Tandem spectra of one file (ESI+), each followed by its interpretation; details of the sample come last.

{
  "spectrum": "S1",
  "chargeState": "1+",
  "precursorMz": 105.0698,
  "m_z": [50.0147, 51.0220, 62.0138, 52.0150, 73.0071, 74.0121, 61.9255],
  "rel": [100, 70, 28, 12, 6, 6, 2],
  "label": ["", "C4H3+ loss of C4H6", "", "", "", "", ""]
}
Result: Composition C8H9+; not identified further. tR 85 s.

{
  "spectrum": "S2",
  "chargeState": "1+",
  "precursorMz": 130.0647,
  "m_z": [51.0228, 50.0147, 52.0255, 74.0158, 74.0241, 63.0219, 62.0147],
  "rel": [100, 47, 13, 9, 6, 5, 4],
  "label": ["C4H3+ loss of C5H5N", "", "", "", "", "C5H3+ loss of C4H5N", ""]
}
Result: Neutral formula C9H7N ([M+H]+); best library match Quinoline, SMILES c1ccc2ncccc2c1. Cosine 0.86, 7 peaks. tR 83 s.

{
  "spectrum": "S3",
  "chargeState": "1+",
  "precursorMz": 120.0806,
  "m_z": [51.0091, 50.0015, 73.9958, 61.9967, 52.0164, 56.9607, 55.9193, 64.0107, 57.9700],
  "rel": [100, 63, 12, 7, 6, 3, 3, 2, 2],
  "label": ["", "C3N+ loss of C5H10", "", "", "C3H2N+ loss of C5H8", "", "", "", ""]
}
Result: Composition C8H10N+; not identified further. tR 75 s.

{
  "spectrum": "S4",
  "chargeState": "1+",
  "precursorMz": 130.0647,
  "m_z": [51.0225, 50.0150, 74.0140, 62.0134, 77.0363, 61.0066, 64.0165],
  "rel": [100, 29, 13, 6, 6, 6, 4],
  "label": ["C4H3+ loss of C5H5N", "", "", "", "", "", ""]
}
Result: Level 2: Quinoline | C9H7N | [M+H]+ | c1ccc2ncccc2c1. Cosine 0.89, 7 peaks. tR 78 s.

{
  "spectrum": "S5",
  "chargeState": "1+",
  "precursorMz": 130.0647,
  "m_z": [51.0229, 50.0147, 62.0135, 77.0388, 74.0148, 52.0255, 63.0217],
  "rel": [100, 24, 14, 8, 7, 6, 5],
  "label": ["C4H3+ loss of C5H5N", "", "", "C6H5+ phenyl", "", "", "C5H3+ loss of C4H5N"]
}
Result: Neutral formula C9H7N ([M+H]+); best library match Quinoline, SMILES c1ccc2ncccc2c1. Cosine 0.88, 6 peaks. tR 83 s.

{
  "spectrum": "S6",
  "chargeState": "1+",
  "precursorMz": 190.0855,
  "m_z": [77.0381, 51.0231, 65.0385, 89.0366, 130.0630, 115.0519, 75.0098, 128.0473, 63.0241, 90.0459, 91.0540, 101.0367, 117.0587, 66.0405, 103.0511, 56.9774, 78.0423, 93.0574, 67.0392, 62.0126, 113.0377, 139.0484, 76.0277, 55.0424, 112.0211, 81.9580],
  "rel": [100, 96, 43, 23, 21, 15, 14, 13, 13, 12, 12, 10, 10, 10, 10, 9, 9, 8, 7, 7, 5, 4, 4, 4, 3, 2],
  "label": ["C6H5+", "C4H3+", "C5H5+", "", "C9H8N+ loss of C2H4O2", "", "", "", "C5H3+", "", "C7H7+ loss of C4H5NO2", "C8H5+ loss of C3H7NO2", "", "", "", "", "", "", "", "", "C9H5+ loss of C2H7NO2", "", "", "", "", ""]
}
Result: Ion formula probably C11H12NO2+. tR 94 s.

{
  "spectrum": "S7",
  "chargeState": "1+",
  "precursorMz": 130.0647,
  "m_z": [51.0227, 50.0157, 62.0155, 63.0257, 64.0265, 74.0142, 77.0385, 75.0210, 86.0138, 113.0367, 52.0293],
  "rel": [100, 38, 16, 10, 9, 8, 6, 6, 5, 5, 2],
  "label": ["C4H3+ loss of C5H5N", "", "", "", "", "", "C6H5+ phenyl", "", "", "", ""]
}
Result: [M+H]+, C9H7N, n1cccc2ccccc12, Quinoline [level 2]. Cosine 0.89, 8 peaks. tR 79 s.

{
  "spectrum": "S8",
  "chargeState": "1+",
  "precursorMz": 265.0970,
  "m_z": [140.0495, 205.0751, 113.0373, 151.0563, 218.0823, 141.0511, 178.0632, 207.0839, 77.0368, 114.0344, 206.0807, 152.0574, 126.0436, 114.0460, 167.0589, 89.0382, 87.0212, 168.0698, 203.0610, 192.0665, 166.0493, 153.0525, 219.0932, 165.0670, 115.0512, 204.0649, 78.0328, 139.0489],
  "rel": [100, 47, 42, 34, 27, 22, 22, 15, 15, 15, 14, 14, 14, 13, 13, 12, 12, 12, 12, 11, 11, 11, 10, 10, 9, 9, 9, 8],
  "label": ["C10H6N+", "C14H9N2+ loss of C2H4O2", "C9H5+", "", "", "", "C13H8N+ loss of C3H5NO2", "", "C6H5+", "", "", "", "", "", "C11H7N2+ loss of C5H6O2", "C7H5+", "", "", "", "", "", "", "", "", "C4H7N2O2+", "", "C5H4N+", "C6H7N2O2+"]
}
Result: Ion C16H13N2O2+, likely [M+H]+ of C16H12N2O2; structure open. tR 78 s.
Structure candidates for C16H12N2O2 [M+H]+, most likely first: Perlolyrine, OCc1ccc(-c2nccc3c2[nH]c2ccccc23)o1, p=21%; 2-(1H-indolizino[8,7-b]indol-2-yl)acetic acid, O=C(O)CC1=Cn2ccc3c4ccccc4nc-3c2C1, p=7%; [2-(9H-pyrido[3,4-b]indol-1-yl)furan-3-yl]methanol, OCc1ccoc1-c1nccc2c1[nH]c1ccccc12, p=3%; other, p=69%

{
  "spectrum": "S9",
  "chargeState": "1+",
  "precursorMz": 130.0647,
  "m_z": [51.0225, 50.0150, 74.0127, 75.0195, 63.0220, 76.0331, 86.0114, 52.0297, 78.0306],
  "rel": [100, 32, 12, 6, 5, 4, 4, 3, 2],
  "label": ["C4H3+ loss of C5H5N", "", "", "", "C5H3+ loss of C4H5N", "", "", "", ""]
}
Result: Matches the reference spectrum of Quinoline. Formula C9H7N, ion [M+H]+, structure c1ccc2ccccc2n1. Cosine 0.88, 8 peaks. tR 85 s.

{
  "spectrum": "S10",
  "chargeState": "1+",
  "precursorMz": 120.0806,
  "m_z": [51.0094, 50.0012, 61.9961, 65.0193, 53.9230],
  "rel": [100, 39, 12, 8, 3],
  "label": ["", "C3N+ loss of C5H10", "", "", ""]
}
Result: Composition C8H10N+; not identified further. tR 77 s.

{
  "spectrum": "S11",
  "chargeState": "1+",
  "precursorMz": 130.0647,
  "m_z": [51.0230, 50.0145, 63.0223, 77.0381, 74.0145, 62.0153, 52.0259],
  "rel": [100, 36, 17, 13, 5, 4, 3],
  "label": ["C4H3+ loss of C5H5N", "", "C5H3+ loss of C4H5N", "C6H5+ phenyl", "", "", ""]
}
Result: [M+H]+ of Quinoline (C9H7N); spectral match. c1ccc2ncccc2c1. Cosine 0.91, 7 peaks. tR 78 s.

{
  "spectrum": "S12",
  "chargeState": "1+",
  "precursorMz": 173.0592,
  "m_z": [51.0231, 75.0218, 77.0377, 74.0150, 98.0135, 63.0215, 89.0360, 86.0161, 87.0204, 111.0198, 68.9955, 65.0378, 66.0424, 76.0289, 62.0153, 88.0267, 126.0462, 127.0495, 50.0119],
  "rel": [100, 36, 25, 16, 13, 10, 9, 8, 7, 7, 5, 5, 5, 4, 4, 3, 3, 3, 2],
  "label": ["C4H3+", "", "C6H5+ loss of C5H4O2", "", "", "C5H3+", "", "", "", "", "C3HO2+", "C5H5+", "", "", "", "", "", "", ""]
}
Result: Composition C11H9O2+; not identified further. tR 99 s.

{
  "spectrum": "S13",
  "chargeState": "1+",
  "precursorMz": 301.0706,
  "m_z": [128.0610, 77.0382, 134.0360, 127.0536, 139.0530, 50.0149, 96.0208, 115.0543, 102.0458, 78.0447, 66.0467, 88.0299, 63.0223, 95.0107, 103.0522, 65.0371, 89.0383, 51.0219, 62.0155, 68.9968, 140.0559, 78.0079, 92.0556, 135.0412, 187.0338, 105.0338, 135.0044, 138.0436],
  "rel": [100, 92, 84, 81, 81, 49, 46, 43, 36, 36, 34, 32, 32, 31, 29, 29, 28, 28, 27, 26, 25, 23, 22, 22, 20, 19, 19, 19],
  "label": ["", "C6H5+", "", "C10H7+", "C11H7+", "", "", "C9H7+", "", "", "", "", "C5H3+", "", "", "C5H5+", "C7H5+", "C4H3+", "", "C3HO2+", "", "", "", "", "", "C7H5O+", "", ""]
}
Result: Composition C16H13O6+; not identified further. tR 79 s.

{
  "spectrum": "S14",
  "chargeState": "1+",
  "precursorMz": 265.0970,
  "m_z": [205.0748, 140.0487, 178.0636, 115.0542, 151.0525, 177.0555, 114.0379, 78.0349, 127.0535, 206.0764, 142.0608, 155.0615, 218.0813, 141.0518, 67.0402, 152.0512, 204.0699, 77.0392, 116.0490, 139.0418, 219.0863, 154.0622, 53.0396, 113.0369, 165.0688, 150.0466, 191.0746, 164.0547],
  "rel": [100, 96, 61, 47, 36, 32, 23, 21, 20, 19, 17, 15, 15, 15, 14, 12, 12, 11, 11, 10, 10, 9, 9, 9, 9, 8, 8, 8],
  "label": ["C14H9N2+ loss of C2H4O2", "C10H6N+", "C13H8N+ loss of C3H5NO2", "C9H7+", "C12H7+", "", "", "C5H4N+", "C10H7+", "", "", "C10H7N2+", "", "", "", "", "", "C6H5+", "C8H6N+", "", "", "", "C4H5+", "C9H5+", "C13H9+", "", "", ""]
}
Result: Ion C16H13N2O2+, likely [M+H]+ of C16H12N2O2; structure open. tR 79 s.
Structure candidates for C16H12N2O2 [M+H]+, most likely first: Perlolyrine, OCc1ccc(-c2nccc3c2[nH]c2ccccc23)o1, p=21%; 2-(1H-indolizino[8,7-b]indol-2-yl)acetic acid, O=C(O)CC1=Cn2ccc3c4ccccc4nc-3c2C1, p=7%; [2-(9H-pyrido[3,4-b]indol-1-yl)furan-3-yl]methanol, OCc1ccoc1-c1nccc2c1[nH]c1ccccc12, p=3%; other, p=69%

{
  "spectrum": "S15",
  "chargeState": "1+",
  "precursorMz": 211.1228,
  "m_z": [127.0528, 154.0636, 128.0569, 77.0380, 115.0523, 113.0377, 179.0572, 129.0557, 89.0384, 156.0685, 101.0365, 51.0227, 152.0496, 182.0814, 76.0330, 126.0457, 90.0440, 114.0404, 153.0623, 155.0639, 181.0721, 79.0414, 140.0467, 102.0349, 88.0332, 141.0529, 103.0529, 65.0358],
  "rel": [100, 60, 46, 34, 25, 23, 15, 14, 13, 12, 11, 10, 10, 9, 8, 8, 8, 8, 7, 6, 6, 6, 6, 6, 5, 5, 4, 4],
  "label": ["C10H7+ loss of C4H8N2", "C11H8N+ loss of C3H7N", "", "C6H5+", "C9H7+ loss of C5H8N2", "C9H5+ loss of C5H10N2", "", "", "C7H5+", "", "", "C4H3+", "C11H6N+ loss of C3H9N", "", "", "", "", "", "", "", "", "", "", "C7H4N+", "", "", "C8H7+", ""]
}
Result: Ion C14H15N2+, likely [M+H]+ of C14H14N2; structure open. tR 79 s.
Structure candidates for C14H14N2 [M+H]+, most likely first: 1-propyl-9H-pyrido[3,4-b]indole, CCCc1nccc2c1[nH]c1ccccc12, p=41%; other, p=59%

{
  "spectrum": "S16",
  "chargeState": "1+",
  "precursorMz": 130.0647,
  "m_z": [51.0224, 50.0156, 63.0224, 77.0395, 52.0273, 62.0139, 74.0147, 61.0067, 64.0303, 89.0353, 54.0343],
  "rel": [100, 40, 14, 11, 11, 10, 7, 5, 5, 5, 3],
  "label": ["C4H3+ loss of C5H5N", "", "C5H3+ loss of C4H5N", "C6H5+ phenyl", "", "", "", "", "", "", ""]
}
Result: C9H7N, seen as [M+H]+. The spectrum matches Quinoline, c1ccc2ncccc2c1 (MSI level 2). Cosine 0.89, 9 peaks. tR 95 s.

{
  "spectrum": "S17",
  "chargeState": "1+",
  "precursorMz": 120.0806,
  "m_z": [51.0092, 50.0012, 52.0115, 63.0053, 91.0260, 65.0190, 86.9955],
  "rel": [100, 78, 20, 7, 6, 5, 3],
  "label": ["", "C3N+ loss of C5H10", "", "", "", "", ""]
}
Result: Composition C8H10N+; not identified further. tR 76 s.

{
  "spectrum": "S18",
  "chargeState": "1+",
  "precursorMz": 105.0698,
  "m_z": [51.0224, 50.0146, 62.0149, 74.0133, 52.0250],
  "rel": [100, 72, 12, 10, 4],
  "label": ["C4H3+ loss of C4H6", "", "", "", ""]
}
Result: Composition C8H9+; not identified further. tR 86 s.

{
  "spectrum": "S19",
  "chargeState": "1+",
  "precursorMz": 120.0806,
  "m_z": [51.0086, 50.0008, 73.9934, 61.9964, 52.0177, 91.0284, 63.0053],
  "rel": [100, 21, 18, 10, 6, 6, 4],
  "label": ["", "C3N+ loss of C5H10", "", "", "C3H2N+ loss of C5H8", "", ""]
}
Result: Composition C8H10N+; not identified further. tR 76 s.

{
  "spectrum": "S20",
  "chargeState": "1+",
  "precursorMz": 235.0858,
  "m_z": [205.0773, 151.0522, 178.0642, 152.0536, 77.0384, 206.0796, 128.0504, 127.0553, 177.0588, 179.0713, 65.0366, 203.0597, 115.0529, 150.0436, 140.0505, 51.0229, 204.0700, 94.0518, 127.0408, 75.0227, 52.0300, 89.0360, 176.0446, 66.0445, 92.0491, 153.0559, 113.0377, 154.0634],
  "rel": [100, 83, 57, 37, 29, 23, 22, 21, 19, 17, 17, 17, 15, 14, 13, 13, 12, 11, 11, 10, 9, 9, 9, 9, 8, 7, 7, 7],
  "label": ["C14H9N2+ loss of CH2O", "C12H7+ loss of C3H4N2O", "C13H8N+ loss of C2H3NO", "", "C6H5+", "", "C9H6N+", "C10H7+", "", "", "", "", "C9H7+", "", "C10H6N+ loss of C5H5NO", "C4H3+", "", "", "", "", "", "", "", "", "C6H6N+", "", "C9H5+", "C11H8N+ loss of C4H3NO"]
}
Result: Composition C15H11N2O+; not identified further. tR 83 s.

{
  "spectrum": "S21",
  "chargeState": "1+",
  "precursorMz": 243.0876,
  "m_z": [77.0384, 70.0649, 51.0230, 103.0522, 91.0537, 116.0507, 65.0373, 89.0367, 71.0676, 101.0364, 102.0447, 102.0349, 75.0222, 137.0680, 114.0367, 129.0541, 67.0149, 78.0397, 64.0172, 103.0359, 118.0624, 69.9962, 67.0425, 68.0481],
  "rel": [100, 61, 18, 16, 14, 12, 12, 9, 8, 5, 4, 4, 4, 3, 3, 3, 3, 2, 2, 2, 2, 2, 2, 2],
  "label": ["C6H5+", "", "C4H3+", "", "C7H7+", "C8H6N+", "C5H5+", "C7H5+", "", "", "", "C7H4N+", "", "", "", "", "", "", "", "", "", "", "", ""]
}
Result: Level 3: C12H10N4O2 | [M+H]+ | lumichrome or isomer | Cc1cc2nc3[nH]c(=O)[nH]c(=O)c3nc2cc1C. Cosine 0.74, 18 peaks. tR 78 s.

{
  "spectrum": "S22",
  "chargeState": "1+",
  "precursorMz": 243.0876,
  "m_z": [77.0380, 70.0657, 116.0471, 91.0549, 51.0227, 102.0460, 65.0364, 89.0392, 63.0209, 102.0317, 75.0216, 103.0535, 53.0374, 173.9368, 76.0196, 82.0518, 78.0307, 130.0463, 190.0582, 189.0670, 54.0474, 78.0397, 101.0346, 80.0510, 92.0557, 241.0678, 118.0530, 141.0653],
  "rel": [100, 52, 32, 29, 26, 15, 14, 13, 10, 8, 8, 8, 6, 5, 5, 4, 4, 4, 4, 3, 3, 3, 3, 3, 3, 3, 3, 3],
  "label": ["C6H5+ phenyl", "", "", "C7H7+", "C4H3+", "", "", "C7H5+", "", "", "", "C8H7+", "C4H5+", "", "", "", "", "", "", "", "", "", "", "", "", "", "", ""]
}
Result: [M+H]+ of C12H10N4O2: lumichrome, Cc1cc2nc3[nH]c(=O)[nH]c(=O)c3nc2cc1C. tR 78 s.
Structure candidates for C12H10N4O2 [M+H]+, most likely first: lumichrome, Cc1cc2nc3[nH]c(=O)[nH]c(=O)c3nc2cc1C, p=96%; other, p=4%

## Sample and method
Source: Antarctic bacteria
Acquired on: Agilent QTOF
This injection: treatment: lipopolysaccharide (LPS); medium: IMA
Project: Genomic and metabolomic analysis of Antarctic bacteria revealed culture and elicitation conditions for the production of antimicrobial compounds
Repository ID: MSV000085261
